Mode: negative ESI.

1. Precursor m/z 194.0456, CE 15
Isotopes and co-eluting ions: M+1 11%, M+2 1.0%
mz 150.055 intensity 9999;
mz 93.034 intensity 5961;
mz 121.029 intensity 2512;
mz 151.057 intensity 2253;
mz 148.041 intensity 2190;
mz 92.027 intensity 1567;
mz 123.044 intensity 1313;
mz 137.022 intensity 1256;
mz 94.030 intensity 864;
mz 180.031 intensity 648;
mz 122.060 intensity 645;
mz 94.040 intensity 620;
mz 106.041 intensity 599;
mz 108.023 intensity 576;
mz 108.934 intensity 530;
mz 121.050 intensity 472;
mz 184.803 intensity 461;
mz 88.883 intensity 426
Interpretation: Ion formula C9H8NO4-; adduct and structure open. Elutes at 2.1 min.
Peak formulas, by exact mass: m/z 93.034 C6H5O- loss of C3H3NO3 | m/z 94.030 C5H4NO- loss of C4H4O3 | m/z 121.029 C7H5O2- loss of C2H3NO2 | m/z 122.060 C7H8NO- loss of C2O3 | m/z 123.044 C7H7O2- loss of C2HNO2 | m/z 148.041 C8H6NO2- loss of CH2O2 | m/z 150.055 C8H8NO2- loss of CO2 | m/z 180.031 C8H6NO4- loss of CH2

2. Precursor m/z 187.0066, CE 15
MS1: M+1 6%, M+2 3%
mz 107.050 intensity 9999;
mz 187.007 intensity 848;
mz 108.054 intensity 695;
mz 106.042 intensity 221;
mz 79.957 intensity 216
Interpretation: Ion formula C7H7O4S-; adduct and structure open. Elutes at 3.1 min.
Peak formulas, by exact mass: m/z 107.050 C7H7O- loss of SO3 | m/z 187.007 precursor

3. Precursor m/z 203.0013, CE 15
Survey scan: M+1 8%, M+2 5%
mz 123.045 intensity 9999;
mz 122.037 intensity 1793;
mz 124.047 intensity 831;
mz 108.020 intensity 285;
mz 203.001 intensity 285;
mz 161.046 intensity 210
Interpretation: Likely formula C7H8O5S ([M-H]-, ion C7H7O5S-). Likely class: Organic sulfuric acids and derivatives. Elutes at 3.1 min.
Peak formulas, by exact mass: m/z 123.045 C7H7O2- loss of SO3 | m/z 203.001 precursor
Possible structures for C7H8O5S [M-H]- (probability): 26% 2-Methoxyphenol sulfate, COc1ccccc1OS(=O)(=O)O | 7% 3-Methoxyphenol sulfate, COc1cccc(OS(=O)(=O)O)c1 | 67% not listed

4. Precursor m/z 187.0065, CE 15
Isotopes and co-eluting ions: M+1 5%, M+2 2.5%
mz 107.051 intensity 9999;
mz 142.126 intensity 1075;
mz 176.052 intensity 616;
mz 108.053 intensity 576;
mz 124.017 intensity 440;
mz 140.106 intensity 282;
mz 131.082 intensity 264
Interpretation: Likely formula C7H8O4S ([M-H]-, ion C7H7O4S-). Elutes at 3.5 min.
Peak formulas, by exact mass: m/z 107.051 C7H7O- loss of SO3
Possible structures for C7H8O4S [M-H]- (probability): 7% (3-methylphenyl) hydrogen sulfate, Cc1cccc(OS(=O)(=O)O)c1 | 6% p-Cresol sulfate, Cc1ccc(OS(=O)(=O)O)cc1 | 87% not listed

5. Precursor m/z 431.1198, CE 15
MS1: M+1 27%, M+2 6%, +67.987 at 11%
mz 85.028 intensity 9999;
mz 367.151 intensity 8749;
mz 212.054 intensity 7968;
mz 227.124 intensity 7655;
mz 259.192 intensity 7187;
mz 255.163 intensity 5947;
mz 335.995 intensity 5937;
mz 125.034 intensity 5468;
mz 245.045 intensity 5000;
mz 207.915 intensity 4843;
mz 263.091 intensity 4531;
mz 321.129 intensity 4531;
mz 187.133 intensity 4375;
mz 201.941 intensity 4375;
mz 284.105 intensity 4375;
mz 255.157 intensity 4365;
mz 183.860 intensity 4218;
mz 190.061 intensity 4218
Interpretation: No confident match or formula. Elutes at 4.2 min.

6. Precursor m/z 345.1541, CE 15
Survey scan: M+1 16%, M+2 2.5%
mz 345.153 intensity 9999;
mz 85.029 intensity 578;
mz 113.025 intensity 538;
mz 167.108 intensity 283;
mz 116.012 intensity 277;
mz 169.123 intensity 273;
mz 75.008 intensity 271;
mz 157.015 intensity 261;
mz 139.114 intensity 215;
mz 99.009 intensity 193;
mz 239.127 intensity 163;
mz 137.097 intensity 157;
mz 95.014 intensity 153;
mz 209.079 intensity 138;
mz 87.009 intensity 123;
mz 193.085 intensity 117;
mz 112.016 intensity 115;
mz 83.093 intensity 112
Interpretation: Ion formula probably C16H25O8-. Elutes at 4.2 min.
Peak formulas, by exact mass: m/z 75.008 C2H3O3- | m/z 85.029 C4H5O2- | m/z 87.009 C3H3O3- | m/z 95.014 C5H3O2- | m/z 99.009 C4H3O3- | m/z 113.025 C5H5O3- | m/z 137.097 C9H13O- | m/z 157.015 C6H5O5- loss of C10H20O3 | m/z 167.108 C10H15O2- loss of C6H10O6 | m/z 169.123 C10H17O2- loss of C6H8O6 | m/z 239.127 C13H19O4- loss of C3H6O4 | m/z 345.153 precursor

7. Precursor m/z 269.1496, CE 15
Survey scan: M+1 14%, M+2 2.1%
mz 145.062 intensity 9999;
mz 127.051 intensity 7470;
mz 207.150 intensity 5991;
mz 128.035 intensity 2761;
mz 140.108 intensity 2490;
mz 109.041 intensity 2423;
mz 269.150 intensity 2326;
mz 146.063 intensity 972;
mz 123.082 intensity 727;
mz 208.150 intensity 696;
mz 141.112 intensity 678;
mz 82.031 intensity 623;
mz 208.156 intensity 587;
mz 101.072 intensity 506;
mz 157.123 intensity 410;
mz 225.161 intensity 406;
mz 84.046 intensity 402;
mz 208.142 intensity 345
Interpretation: Ion formula C13H21N2O4-; adduct and structure open. Elutes at 4.5 min.
Peak formulas, by exact mass: m/z 82.031 C4H4NO- loss of C9H17NO3 | m/z 84.046 C4H6NO- loss of C9H15NO3 | m/z 101.072 C4H9N2O- loss of C9H12O3 | m/z 109.041 C5H5N2O- loss of C8H16O3 | m/z 123.082 C8H11O- loss of C5H10N2O3 | m/z 127.051 C5H7N2O2- loss of C8H14O2 | m/z 128.035 C5H6NO3- loss of C8H15NO | m/z 140.108 C8H14NO- loss of C5H7NO3 | m/z 145.062 C5H9N2O3- loss of C8H12O | m/z 157.123 C9H17O2- loss of C4H4N2O2 | m/z 207.150 C12H19N2O- loss of CH2O3 | m/z 225.161 C12H21N2O2- loss of CO2 | m/z 269.150 precursor

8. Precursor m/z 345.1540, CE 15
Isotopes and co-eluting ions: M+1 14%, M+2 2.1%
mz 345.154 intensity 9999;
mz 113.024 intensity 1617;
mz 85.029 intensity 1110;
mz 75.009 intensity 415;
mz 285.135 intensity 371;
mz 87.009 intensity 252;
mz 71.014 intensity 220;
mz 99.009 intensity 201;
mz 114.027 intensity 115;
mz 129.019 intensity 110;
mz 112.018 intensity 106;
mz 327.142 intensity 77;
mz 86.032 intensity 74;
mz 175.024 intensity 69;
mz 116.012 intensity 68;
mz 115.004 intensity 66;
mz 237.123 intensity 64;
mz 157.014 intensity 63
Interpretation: Ion formula C16H25O8-; adduct and structure open. Elutes at 4.9 min.
Peak formulas, by exact mass: m/z 71.014 C3H3O2- | m/z 75.009 C2H3O3- | m/z 85.029 C4H5O2- | m/z 87.009 C3H3O3- | m/z 99.009 C4H3O3- | m/z 113.024 C5H5O3- | m/z 115.004 C4H3O4- | m/z 129.019 C5H5O4- | m/z 175.024 C6H7O6- loss of C10H18O2 | m/z 285.135 C14H21O6- loss of C2H4O2 | m/z 327.142 C16H23O7- loss of H2O | m/z 345.154 precursor

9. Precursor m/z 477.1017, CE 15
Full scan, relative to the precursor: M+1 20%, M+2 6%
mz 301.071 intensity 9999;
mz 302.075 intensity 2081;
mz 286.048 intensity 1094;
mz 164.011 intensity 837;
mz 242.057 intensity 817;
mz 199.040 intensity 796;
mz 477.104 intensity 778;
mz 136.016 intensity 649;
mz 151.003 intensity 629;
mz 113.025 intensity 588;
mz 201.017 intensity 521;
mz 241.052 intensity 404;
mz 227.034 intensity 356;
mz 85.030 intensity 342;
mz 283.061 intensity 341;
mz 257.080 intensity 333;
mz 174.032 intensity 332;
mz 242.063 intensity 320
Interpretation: Likely formula C22H22O12 ([M-H]-, ion C22H21O12-). Elutes at 5.1 min.
Peak formulas, by exact mass: m/z 113.025 C5H5O3- | m/z 199.040 C12H7O3- | m/z 241.052 C14H9O4- | m/z 301.071 C16H13O6- loss of C6H8O6 | m/z 477.104 precursor
Possible structures for C22H22O12 [M-H]- (probability): 10% Hesperetin 7-O-glucuronide, COc1ccc(C2CC(=O)c3c(O)cc(OC4OC(C(=O)O)C(O)C(O)C4O)cc3O2)cc1O | 90% not listed

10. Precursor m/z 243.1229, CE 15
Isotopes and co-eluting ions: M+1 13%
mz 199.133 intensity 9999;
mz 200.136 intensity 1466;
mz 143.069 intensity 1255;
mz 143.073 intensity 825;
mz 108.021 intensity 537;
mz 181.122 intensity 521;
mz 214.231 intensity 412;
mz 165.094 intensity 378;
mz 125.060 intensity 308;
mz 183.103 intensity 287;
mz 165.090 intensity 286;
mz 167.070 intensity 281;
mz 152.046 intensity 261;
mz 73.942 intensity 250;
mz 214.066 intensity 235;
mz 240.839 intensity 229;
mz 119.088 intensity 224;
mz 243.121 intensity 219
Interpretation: Likely formula C12H20O5 ([M-H]-, ion C12H19O5-). Elutes at 5.3 min.
Peak formulas, by exact mass: m/z 181.122 C11H17O2- loss of CH2O3 | m/z 199.133 C11H19O3- loss of CO2 | m/z 243.121 precursor
Possible structures for C12H20O5 [M-H]- (probability): 30% 6-[5-(carboxymethyl)oxolan-2-yl]hexanoic acid, O=C(O)CCCCCC1CCC(CC(=O)O)O1 | 70% not listed

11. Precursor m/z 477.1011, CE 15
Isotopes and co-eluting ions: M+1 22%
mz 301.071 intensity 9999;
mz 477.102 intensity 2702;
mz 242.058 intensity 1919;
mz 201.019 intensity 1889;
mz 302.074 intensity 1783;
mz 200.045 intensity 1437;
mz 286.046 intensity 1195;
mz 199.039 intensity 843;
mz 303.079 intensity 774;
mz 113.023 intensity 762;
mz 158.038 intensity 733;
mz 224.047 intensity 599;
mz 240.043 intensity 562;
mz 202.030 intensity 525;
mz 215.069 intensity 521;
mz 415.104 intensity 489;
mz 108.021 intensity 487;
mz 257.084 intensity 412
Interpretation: Likely formula C22H22O12 ([M-H]-, ion C22H21O12-). Elutes at 5.4 min.
Peak formulas, by exact mass: m/z 113.023 C5H5O3- | m/z 199.039 C12H7O3- | m/z 215.069 C13H11O3- | m/z 301.071 C16H13O6- loss of C6H8O6 | m/z 415.104 C21H19O9- loss of CH2O3 | m/z 477.102 precursor
Possible structures for C22H22O12 [M-H]- (probability): 10% Hesperetin 7-O-glucuronide, COc1ccc(C2CC(=O)c3c(O)cc(OC4OC(C(=O)O)C(O)C(O)C4O)cc3O2)cc1O | 90% not listed

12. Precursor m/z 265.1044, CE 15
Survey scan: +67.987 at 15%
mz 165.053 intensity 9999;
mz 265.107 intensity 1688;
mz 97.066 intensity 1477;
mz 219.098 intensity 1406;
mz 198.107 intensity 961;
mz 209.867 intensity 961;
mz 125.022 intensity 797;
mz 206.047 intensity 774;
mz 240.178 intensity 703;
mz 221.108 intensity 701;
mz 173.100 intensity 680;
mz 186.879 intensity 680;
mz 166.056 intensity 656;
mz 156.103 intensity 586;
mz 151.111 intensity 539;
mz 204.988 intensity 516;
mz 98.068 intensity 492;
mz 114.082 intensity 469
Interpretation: Ion formula C12H18NaO5-; adduct and structure open. This ion alone may not settle the call. Elutes at 5.5 min.
Peak formulas, by exact mass: m/z 97.066 C6H9O- loss of C6H9NaO4 | m/z 125.022 C4H6NaO3- loss of C8H12O2 | m/z 151.111 C8H16NaO- loss of C4H2O4 | m/z 165.053 C7H10NaO3- loss of C5H8O2 | m/z 219.098 C11H16NaO3- loss of CH2O2 | m/z 265.107 precursor

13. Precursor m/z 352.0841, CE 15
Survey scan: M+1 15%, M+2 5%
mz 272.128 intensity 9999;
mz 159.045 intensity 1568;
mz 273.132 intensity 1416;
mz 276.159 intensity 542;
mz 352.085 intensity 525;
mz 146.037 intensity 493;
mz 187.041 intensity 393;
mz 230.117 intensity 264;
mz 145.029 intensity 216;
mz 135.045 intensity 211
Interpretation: Likely formula C16H19NO6S ([M-H]-, ion C16H18NO6S-). Elutes at 6.6 min.
Peak formulas, by exact mass: m/z 159.045 C10H7O2- loss of C6H11NO4S | m/z 272.128 C16H18NO3- loss of SO3 | m/z 352.085 precursor

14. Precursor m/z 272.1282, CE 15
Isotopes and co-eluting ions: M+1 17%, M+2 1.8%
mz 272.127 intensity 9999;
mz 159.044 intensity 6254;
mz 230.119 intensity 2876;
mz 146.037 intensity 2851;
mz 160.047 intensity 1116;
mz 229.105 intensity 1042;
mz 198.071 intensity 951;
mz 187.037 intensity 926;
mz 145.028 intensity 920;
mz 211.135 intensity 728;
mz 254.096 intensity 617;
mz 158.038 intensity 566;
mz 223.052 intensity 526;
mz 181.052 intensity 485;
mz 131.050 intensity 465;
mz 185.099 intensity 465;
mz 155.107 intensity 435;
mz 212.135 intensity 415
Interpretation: Ion formula probably C16H18NO3-. Elutes at 6.8 min.
Peak formulas, by exact mass: m/z 131.050 C9H7O- loss of C7H11NO2 | m/z 145.028 C9H5O2- loss of C7H13NO | m/z 159.044 C10H7O2- loss of C6H11NO | m/z 230.119 C14H16NO2- loss of C2H2O | m/z 272.127 precursor

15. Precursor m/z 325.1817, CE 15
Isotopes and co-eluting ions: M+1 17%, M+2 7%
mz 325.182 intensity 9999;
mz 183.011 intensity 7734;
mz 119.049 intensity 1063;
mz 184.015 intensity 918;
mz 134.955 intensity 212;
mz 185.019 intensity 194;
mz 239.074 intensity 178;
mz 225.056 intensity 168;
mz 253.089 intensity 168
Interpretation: Likely formula C18H30O3S ([M-H]-, ion C18H29O3S-). Elutes at 8.2 min.
Peak formulas, by exact mass: m/z 119.049 C8H7O- | m/z 183.011 C8H7O3S- loss of C10H22 | m/z 325.182 precursor
Possible structures for C18H30O3S [M-H]- (probability): 24% 4-dodecan-6-ylbenzenesulfonic acid, CCCCCCC(CCCCC)c1ccc(S(=O)(=O)O)cc1 | 13% 4-dodecan-3-ylbenzenesulfonic acid, CCCCCCCCCC(CC)c1ccc(S(=O)(=O)O)cc1 | 11% 4-dodecan-5-ylbenzenesulfonic acid, CCCCCCCC(CCCC)c1ccc(S(=O)(=O)O)cc1 | 5% Dodecylbenzenesulfonic acid, CCCCCCCCCCCCc1ccc(S(=O)(=O)O)cc1 | 4% 4-dodecan-4-ylbenzenesulfonic acid, CCCCCCCCC(CCC)c1ccc(S(=O)(=O)O)cc1 | 43% not listed

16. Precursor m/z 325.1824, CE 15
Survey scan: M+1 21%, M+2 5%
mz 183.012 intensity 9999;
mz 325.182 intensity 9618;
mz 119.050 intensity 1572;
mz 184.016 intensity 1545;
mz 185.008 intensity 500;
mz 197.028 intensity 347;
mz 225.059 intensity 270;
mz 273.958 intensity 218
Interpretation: Likely formula C18H30O3S ([M-H]-, ion C18H29O3S-). Elutes at 8.3 min.
Peak formulas, by exact mass: m/z 119.050 C8H7O- | m/z 183.012 C8H7O3S- loss of C10H22 | m/z 325.182 precursor
Possible structures for C18H30O3S [M-H]- (probability): 24% 4-dodecan-6-ylbenzenesulfonic acid, CCCCCCC(CCCCC)c1ccc(S(=O)(=O)O)cc1 | 13% 4-dodecan-3-ylbenzenesulfonic acid, CCCCCCCCCC(CC)c1ccc(S(=O)(=O)O)cc1 | 11% 4-dodecan-5-ylbenzenesulfonic acid, CCCCCCCC(CCCC)c1ccc(S(=O)(=O)O)cc1 | 5% Dodecylbenzenesulfonic acid, CCCCCCCCCCCCc1ccc(S(=O)(=O)O)cc1 | 4% 4-dodecan-4-ylbenzenesulfonic acid, CCCCCCCCC(CCC)c1ccc(S(=O)(=O)O)cc1 | 43% not listed

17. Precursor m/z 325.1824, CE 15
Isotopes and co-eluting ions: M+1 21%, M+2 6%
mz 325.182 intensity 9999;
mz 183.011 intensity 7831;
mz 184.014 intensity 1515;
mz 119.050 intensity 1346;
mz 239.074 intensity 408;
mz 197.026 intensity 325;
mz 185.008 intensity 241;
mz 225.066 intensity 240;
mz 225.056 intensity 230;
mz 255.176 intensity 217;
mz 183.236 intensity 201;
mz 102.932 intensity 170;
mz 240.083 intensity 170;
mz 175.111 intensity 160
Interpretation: Likely formula C18H30O3S ([M-H]-, ion C18H29O3S-). Elutes at 8.5 min.
Peak formulas, by exact mass: m/z 119.050 C8H7O- | m/z 183.011 C8H7O3S- loss of C10H22 | m/z 197.026 C9H9O3S- loss of C9H20 | m/z 239.074 C12H15O3S- loss of C6H14 | m/z 325.182 precursor
Possible structures for C18H30O3S [M-H]- (probability): 24% 4-dodecan-6-ylbenzenesulfonic acid, CCCCCCC(CCCCC)c1ccc(S(=O)(=O)O)cc1 | 13% 4-dodecan-3-ylbenzenesulfonic acid, CCCCCCCCCC(CC)c1ccc(S(=O)(=O)O)cc1 | 11% 4-dodecan-5-ylbenzenesulfonic acid, CCCCCCCC(CCCC)c1ccc(S(=O)(=O)O)cc1 | 5% Dodecylbenzenesulfonic acid, CCCCCCCCCCCCc1ccc(S(=O)(=O)O)cc1 | 4% 4-dodecan-4-ylbenzenesulfonic acid, CCCCCCCCC(CCC)c1ccc(S(=O)(=O)O)cc1 | 43% not listed

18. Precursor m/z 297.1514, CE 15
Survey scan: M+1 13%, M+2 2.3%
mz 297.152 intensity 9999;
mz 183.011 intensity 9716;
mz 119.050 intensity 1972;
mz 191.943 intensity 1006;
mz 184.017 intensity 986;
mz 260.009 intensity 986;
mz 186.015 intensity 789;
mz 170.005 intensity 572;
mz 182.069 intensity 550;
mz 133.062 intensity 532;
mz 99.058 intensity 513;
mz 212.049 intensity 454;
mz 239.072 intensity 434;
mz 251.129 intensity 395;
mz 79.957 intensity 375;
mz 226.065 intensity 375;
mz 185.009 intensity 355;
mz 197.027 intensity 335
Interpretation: Likely formula C16H26O3S ([M-H]-, ion C16H25O3S-). Elutes at 11.5 min.
Peak formulas, by exact mass: m/z 119.050 C8H7O- loss of C8H18O2S | m/z 183.011 C8H7O3S- loss of C8H18 | m/z 297.152 precursor

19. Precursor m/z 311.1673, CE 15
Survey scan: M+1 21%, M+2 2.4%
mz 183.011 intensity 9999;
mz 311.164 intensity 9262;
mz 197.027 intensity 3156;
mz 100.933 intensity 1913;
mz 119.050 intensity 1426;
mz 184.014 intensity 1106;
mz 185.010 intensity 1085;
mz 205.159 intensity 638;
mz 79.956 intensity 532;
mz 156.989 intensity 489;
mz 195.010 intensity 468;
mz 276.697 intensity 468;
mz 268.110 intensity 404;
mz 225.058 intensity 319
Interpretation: Likely formula C17H28O3S ([M-H]-, ion C17H27O3S-). Elutes at 12.7 min.
Peak formulas, by exact mass: m/z 119.050 C8H7O- loss of C9H20O2S | m/z 183.011 C8H7O3S- loss of C9H20 | m/z 197.027 C9H9O3S- loss of C8H18 | m/z 205.159 C14H21O- loss of C3H6O2S
Possible structures for C17H28O3S [M-H]- (probability): 13% 4-undecan-3-ylbenzenesulfonic acid, CCCCCCCCC(CC)c1ccc(S(=O)(=O)O)cc1 | 11% 4-undecan-6-ylbenzenesulfonic acid, CCCCCC(CCCCC)c1ccc(S(=O)(=O)O)cc1 | 7% C11-LAS, CCCCCCC(CCCC)c1ccc(S(=O)(=O)O)cc1 | 7% 4-undecan-2-ylbenzenesulfonic acid, CCCCCCCCCC(C)c1ccc(S(=O)(=O)O)cc1 | 62% not listed

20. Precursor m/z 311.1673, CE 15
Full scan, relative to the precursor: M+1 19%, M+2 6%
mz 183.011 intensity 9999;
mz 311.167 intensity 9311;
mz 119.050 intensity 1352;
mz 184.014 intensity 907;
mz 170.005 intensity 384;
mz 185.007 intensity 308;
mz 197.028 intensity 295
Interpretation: Likely formula C17H28O3S ([M-H]-, ion C17H27O3S-). Likely class: Benzene and substituted derivatives. Elutes at 13.4 min.
Peak formulas, by exact mass: m/z 119.050 C8H7O- loss of C9H20O2S | m/z 183.011 C8H7O3S- loss of C9H20 | m/z 311.167 precursor
Possible structures for C17H28O3S [M-H]- (probability): 13% 4-undecan-3-ylbenzenesulfonic acid, CCCCCCCCC(CC)c1ccc(S(=O)(=O)O)cc1 | 11% 4-undecan-6-ylbenzenesulfonic acid, CCCCCC(CCCCC)c1ccc(S(=O)(=O)O)cc1 | 7% C11-LAS, CCCCCCC(CCCC)c1ccc(S(=O)(=O)O)cc1 | 7% 4-undecan-2-ylbenzenesulfonic acid, CCCCCCCCCC(C)c1ccc(S(=O)(=O)O)cc1 | 62% not listed

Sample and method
Mass spectrometer: Waters SYNAPT G2-S
